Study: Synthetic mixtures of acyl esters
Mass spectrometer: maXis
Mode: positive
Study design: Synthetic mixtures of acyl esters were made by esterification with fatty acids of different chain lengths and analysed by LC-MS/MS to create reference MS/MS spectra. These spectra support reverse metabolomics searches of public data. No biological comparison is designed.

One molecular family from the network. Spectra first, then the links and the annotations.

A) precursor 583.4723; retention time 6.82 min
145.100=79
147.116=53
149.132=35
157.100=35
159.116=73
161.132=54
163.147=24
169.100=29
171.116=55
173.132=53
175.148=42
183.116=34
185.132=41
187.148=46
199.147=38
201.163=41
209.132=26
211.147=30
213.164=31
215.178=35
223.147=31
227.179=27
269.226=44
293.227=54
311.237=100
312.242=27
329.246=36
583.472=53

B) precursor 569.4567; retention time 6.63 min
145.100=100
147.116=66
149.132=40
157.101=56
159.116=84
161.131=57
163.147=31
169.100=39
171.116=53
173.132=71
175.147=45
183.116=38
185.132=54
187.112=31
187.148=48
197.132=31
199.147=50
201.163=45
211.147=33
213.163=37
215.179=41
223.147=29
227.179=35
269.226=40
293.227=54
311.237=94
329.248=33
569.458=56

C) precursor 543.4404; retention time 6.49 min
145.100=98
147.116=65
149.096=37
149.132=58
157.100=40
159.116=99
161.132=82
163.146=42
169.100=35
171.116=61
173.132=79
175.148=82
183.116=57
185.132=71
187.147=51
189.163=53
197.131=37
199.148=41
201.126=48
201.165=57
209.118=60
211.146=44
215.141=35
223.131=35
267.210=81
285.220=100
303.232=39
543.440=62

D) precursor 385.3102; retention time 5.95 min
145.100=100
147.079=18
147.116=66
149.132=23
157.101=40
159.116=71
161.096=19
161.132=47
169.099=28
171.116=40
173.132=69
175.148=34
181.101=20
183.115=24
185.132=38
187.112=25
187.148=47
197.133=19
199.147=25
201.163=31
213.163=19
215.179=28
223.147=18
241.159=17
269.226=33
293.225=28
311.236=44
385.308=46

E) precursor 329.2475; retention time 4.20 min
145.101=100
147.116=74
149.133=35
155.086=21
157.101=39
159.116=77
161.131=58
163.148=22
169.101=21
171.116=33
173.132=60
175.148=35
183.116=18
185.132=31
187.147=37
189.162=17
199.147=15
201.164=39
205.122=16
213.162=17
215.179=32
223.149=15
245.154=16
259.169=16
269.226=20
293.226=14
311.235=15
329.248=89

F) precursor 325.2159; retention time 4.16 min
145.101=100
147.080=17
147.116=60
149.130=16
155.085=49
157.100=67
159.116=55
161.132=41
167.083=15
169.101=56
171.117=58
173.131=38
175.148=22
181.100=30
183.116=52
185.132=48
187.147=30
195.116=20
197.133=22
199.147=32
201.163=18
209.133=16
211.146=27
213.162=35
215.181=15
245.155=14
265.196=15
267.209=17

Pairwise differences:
B - D: 184.146 (+C11H20O2)
A - B: 14.016 (+CH2)
B - C: 26.016 (+C2H2)
B - E: 240.209 (+C15H28O2)
B - F: 244.241 (+C15H32O2)

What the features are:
B: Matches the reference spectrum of *OCCCCCCCCCCCCCCC(=O)O with * = one 22:6 acyl chain: C37H60O4, ion [M+H]+.
D: Ion formula C26H41O2+; adduct and structure open.
A: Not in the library, but it fragments like *OCCCCCCCCCCCCCCC(=O)O with * = one 22:6 acyl chain offset by +14.0157 = +CH2. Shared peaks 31, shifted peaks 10. Ion C38H63O4+, neutral C38H62O4. Most simply one more CH2 (methylated form or homolog), position undetermined.
C: *OCCCCCCCCCCCCCCC(=O)O with * = one 20:5 acyl chain, C35H58O4, [M+H]+ (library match).
E: Ion formula C22H33O2+; adduct and structure open.
F: Ion formula C22H29O2+; adduct and structure open.
